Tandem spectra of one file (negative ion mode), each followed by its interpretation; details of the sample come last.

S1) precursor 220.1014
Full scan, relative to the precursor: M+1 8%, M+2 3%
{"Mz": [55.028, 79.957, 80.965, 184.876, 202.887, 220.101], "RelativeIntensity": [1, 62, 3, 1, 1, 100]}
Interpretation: Likely formula C9H19NO3S ([M-H]-, ion C9H18NO3S-). Retention 5.8 min. CE 57.
Annotated peaks: 80.965 HO3S- (C9H17N lost); 220.101 C9H18NO3S- (precursor)
Possible structures for C9H19NO3S [M-H]- (probability): CAPS, O=S(=O)(O)CCCNC1CCCCC1 46%; C[N+]1(CCCS(=O)(=O)[O-])CCCCC1 7%; none of these 47%

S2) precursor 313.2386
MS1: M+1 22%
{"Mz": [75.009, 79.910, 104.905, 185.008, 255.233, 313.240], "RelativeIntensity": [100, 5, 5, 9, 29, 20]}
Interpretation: Ion formula C18H33O4-; adduct and structure open. Retention 1.2 min. CE 57.
Annotated peaks: 75.009 C2H3O3-; 255.233 C16H31O2- (C2H2O2 lost); 313.240 C18H33O4- (precursor)

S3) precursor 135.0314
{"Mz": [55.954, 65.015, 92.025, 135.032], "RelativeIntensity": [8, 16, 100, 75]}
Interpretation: Ion formula C5H3N4O-; adduct and structure open. Retention 4.8 min. CE 57.
Annotated peaks: 65.015 C3HN2- (C2H2N2O lost); 92.025 C4H2N3- (HNCO lost); 135.032 C5H3N4O- (precursor)

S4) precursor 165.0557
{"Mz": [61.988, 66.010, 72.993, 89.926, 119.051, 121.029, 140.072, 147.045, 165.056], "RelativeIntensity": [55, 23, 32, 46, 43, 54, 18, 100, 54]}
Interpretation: Ion formula C9H9O3-; adduct and structure open. Retention 1.9 min. CE 57.
Annotated peaks: 72.993 C2HO3- (C7H8 lost); 119.051 C8H7O- (CH2O2 lost); 121.029 C7H5O2- (C2H4O lost); 147.045 C9H7O2- (H2O lost); 165.056 C9H9O3- (precursor)

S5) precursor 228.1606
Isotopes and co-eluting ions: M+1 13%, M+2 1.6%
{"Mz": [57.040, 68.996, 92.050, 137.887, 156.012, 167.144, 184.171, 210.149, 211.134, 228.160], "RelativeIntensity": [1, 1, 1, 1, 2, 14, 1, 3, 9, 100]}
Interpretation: Likely formula C12H23NO3 ([M-H]-, ion C12H22NO3-). Class: Fatty Acyls. Retention 1.4 min. CE 57.
Annotated peaks: 92.050 C6H6N- (C6H16O3 lost); 167.144 C11H19O- (CH3NO2 lost); 184.171 C11H22NO- (CO2 lost); 210.149 C12H20NO2- (H2O lost); 211.134 C12H19O3- (NH3 lost); 228.160 C12H22NO3- (precursor)
Possible structures for C12H23NO3 [M-H]- (probability): 12-amino-12-oxododecanoic acid, NC(=O)CCCCCCCCCCC(=O)O (in silico) 17%; none of these 83%

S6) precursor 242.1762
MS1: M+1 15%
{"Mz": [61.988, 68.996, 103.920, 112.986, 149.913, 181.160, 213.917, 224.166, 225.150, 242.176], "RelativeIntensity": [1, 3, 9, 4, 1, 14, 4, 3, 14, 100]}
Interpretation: Likely formula C13H25NO3 ([M-H]-, ion C13H24NO3-). Retention 1.3 min. CE 57.
Annotated peaks: 181.160 C12H21O- (CH3NO2 lost); 224.166 C13H22NO2- (H2O lost); 225.150 C13H21O3- (NH3 lost); 242.176 C13H24NO3- (precursor)
Possible structures for C13H25NO3 [M-H]- (probability): 13-amino-13-oxotridecanoic acid, NC(=O)CCCCCCCCCCCC(=O)O (in silico) 19%; none of these 81%

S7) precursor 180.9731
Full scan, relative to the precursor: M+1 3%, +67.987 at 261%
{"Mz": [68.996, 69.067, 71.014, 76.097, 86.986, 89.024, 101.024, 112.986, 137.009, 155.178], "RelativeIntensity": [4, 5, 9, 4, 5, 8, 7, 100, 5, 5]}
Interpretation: Likely formula C2HF3O2 ([M-H+HCOONa]-, ion C3HF3NaO4-). Class: Carboxylic acids and derivatives. Another ion of the same compound would help confirm this. Retention 7.7 min. CE 57.
Annotated peaks: 68.996 CF3- (C2HNaO4 lost); 86.986 CHFNaO2- (C2F2O2 lost); 112.986 C2F3O2- (CHNaO2 lost)

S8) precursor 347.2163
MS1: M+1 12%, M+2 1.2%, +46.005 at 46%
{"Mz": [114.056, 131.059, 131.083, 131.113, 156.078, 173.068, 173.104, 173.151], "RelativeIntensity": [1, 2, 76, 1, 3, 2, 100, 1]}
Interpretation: Ion formula C12H27N8O4-; adduct and structure open. Retention 9.4 min. CE 57.
Annotated peaks: 131.083 C5H11N2O2-; 173.104 C6H13N4O2- (C6H14N4O2 lost)

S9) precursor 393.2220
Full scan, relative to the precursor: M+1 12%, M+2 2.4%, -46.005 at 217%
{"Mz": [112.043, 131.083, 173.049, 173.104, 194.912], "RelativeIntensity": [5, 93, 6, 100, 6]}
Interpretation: Ion formula C13H29N8O6-; adduct and structure open. Another ion of the same compound would help confirm this. Retention 9.4 min. CE 57.
Annotated peaks: 131.083 C5H11N2O2-; 173.104 C6H13N4O2-

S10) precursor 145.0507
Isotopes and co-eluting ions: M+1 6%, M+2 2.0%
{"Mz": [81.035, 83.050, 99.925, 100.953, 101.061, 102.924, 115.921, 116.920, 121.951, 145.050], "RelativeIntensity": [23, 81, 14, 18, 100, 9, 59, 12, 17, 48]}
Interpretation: Ion formula C6H9O4-; adduct and structure open. Retention 2.0 min. CE 57.
Annotated peaks: 81.035 C5H5O- (CH2O2 + H2O lost); 83.050 C5H7O- (CH2O3 lost); 101.061 C5H9O2- (CO2 lost); 145.050 C6H9O4- (precursor)

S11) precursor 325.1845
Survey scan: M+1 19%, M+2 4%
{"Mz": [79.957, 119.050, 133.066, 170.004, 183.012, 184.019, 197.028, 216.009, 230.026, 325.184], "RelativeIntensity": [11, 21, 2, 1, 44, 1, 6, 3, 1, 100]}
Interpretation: Likely formula C18H30O3S ([M-H]-, ion C18H29O3S-). Retention 1.1 min. CE 57.
Annotated peaks: 119.050 C8H7O-; 133.066 C9H9O- (C9H20O2S lost); 183.012 C8H7O3S- (C10H22 lost); 197.028 C9H9O3S- (C9H20 lost); 325.184 C18H29O3S- (precursor)
Possible structures for C18H30O3S [M-H]- (probability): 4-dodecan-3-ylbenzenesulfonic acid, CCCCCCCCCC(CC)c1ccc(S(=O)(=O)O)cc1 14%; 2-dodecan-3-ylbenzenesulfonic acid, CCCCCCCCCC(CC)c1ccccc1S(=O)(=O)O 5%; 4-dodecan-2-ylbenzenesulfonic acid, CCCCCCCCCCC(C)c1ccc(S(=O)(=O)O)cc1 5%; none of these 76%

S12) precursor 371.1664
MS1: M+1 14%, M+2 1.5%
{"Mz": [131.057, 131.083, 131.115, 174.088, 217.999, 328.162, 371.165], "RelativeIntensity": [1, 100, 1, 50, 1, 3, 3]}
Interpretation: Ion formula C12H24N6NaO6-; adduct and structure open. Another ion of the same compound would help confirm this. Retention 8.8 min. CE 57.
Annotated peaks: 131.083 C5H11N2O2-; 174.088 C6H12N3O3- (C6H12N3NaO3 lost); 371.165 C12H24N6NaO6- (precursor)

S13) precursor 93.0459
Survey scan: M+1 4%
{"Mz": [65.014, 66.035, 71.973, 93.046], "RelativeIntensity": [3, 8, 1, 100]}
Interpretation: Likely formula C5H6N2 ([M-H]-, ion C5H5N2-). Retention 1.8 min. CE 57.
Annotated peaks: 65.014 C3HN2- (C2H4 lost); 66.035 C4H4N- (HCN lost); 93.046 C5H5N2- (precursor)

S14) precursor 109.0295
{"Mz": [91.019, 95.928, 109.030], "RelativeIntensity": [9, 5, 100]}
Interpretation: Likely formula C6H6O2 ([M-H]-, ion C6H5O2-). Retention 1.1 min. CE 57.
Possible structures for C6H6O2 [M-H]- (probability): Catechol, Oc1ccccc1O 16%; 5-hydroxycyclohexa-2,4-dien-1-one, O=C1C=CC=C(O)C1 3%; none of these 81%

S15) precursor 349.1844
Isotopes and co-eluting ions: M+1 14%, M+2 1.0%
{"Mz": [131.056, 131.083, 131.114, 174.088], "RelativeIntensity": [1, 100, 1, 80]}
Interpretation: Ion formula C12H25N6O6-; adduct and structure open. Retention 8.8 min. CE 57.
Annotated peaks: 131.083 C5H11N2O2-; 174.088 C6H12N3O3- (C6H13N3O3 lost)

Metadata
Organism listed for the study: Eggerthella lenta
Acquired on: Thermo Q Exactive HF hybrid Orbitrap
Sample metadata: time: 44; sample: R_c_TP3i_1; arg group: R; strain: c; chromatography: HILIC; ACQUITY UPLC BEH Amide (150 x 2.1mm,1.7um)
Project: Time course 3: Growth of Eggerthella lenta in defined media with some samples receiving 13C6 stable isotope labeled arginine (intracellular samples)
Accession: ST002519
